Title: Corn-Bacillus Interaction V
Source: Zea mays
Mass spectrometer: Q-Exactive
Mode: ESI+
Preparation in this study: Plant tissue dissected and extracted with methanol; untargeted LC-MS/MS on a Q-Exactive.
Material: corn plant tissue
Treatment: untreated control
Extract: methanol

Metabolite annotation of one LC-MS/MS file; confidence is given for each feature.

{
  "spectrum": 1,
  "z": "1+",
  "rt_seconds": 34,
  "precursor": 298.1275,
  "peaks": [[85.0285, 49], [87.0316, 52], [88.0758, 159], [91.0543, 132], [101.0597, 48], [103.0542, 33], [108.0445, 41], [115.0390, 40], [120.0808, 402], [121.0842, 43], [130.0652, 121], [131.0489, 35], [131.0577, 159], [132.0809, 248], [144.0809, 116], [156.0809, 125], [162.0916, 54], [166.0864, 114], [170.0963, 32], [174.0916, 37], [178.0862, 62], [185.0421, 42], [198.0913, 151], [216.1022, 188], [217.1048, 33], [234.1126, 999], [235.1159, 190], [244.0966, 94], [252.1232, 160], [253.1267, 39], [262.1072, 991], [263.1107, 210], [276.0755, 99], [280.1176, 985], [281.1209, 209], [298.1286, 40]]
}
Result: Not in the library, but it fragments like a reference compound (O=CC(NC(Cc1ccccc1)C(=O)O)C(O)C(O)C(O)CO) offset by -30.0106 = -CH2O. Formula C14H19NO6, [M+H]+. The formula is firmer than the structure.
Peak assignments: m/z 85.0285 C4H5O2+ | m/z 91.0543 C7H7+ | m/z 103.0542 C8H7+ | m/z 120.0808 C8H10N+ | m/z 130.0652 C9H8N+ | m/z 131.0489 C9H7O+ | m/z 132.0809 C9H10N+ | m/z 144.0809 C10H10N+ | m/z 156.0809 C11H10N+ | m/z 162.0916 C10H12NO+ | m/z 166.0864 C9H12NO2+ | m/z 170.0963 C12H12N+ | m/z 174.0916 C11H12NO+ | m/z 178.0862 C10H12NO2+ | m/z 198.0913 C13H12NO+ | m/z 216.1022 C13H14NO2+ (loss of CH6O4) | m/z 234.1126 C13H16NO3+ (loss of CH2O2 + H2O) | m/z 244.0966 C14H14NO3+ (loss of 3 H2O) | m/z 252.1232 C13H18NO4+ (loss of CH2O2) | m/z 262.1072 C14H16NO4+ (loss of 2 H2O) | m/z 280.1176 C14H18NO5+ (loss of H2O) | m/z 298.1286 C14H20NO6+ precursor

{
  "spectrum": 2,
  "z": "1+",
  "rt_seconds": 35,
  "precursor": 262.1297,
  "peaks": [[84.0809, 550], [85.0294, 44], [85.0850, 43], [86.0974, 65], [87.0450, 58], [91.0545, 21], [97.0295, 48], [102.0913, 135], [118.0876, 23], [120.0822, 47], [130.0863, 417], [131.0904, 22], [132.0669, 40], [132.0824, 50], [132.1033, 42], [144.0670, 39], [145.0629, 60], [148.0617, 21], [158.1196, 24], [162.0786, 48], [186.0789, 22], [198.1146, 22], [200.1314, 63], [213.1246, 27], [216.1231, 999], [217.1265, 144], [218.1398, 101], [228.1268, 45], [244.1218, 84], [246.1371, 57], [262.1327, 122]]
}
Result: C11H20NO6+; most likely C11H19NO6 as [M+H]+. No structure assigned. Likely class: Carboxylic acids and derivatives.
Peak assignments: m/z 84.0809 C5H10N+ | m/z 85.0294 C4H5O2+ | m/z 86.0974 C5H12N+ | m/z 87.0450 C4H7O2+ | m/z 102.0913 C5H12NO+ | m/z 130.0863 C6H12NO2+ | m/z 216.1231 C10H18NO4+ (loss of CH2O2) | m/z 218.1398 C10H20NO4+ (loss of CO2)

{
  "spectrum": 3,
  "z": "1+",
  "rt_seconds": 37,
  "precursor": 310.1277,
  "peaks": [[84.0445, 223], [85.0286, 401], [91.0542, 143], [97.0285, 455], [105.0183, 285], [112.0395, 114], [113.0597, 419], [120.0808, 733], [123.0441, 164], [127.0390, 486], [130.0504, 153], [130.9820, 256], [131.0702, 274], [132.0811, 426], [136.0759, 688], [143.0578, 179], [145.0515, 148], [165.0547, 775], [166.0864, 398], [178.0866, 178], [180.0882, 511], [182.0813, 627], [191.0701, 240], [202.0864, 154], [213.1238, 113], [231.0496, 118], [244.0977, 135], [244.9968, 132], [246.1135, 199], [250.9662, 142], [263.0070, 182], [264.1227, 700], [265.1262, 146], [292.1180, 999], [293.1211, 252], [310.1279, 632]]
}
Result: Ion formula probably C15H20NO6+. Another ion of the same compound would help confirm this.
Peak assignments: m/z 84.0445 C4H6NO+ | m/z 85.0286 C4H5O2+ | m/z 91.0542 C7H7+ | m/z 97.0285 C5H5O2+ | m/z 105.0183 C3H5O4+ | m/z 112.0395 C5H6NO2+ | m/z 113.0597 C6H9O2+ | m/z 120.0808 C8H10N+ | m/z 123.0441 C7H7O2+ | m/z 127.0390 C6H7O3+ | m/z 130.0504 C5H8NO3+ | m/z 131.0702 C6H11O3+ | m/z 132.0811 C9H10N+ | m/z 136.0759 C8H10NO+ | m/z 145.0515 C9H7NO+• | m/z 165.0547 C9H9O3+ | m/z 166.0864 C9H12NO2+ | m/z 178.0866 C10H12NO2+ | m/z 182.0813 C9H12NO3+ | m/z 191.0701 C11H11O3+ | m/z 202.0864 C12H12NO2+ | m/z 244.0977 C14H14NO3+ (loss of CH6O3) | m/z 246.1135 C14H16NO3+ (loss of CH2O2 + H2O) | m/z 264.1227 C14H18NO4+ (loss of CH2O2) | m/z 292.1180 C15H18NO5+ (loss of H2O) | m/z 310.1279 C15H20NO6+ precursor
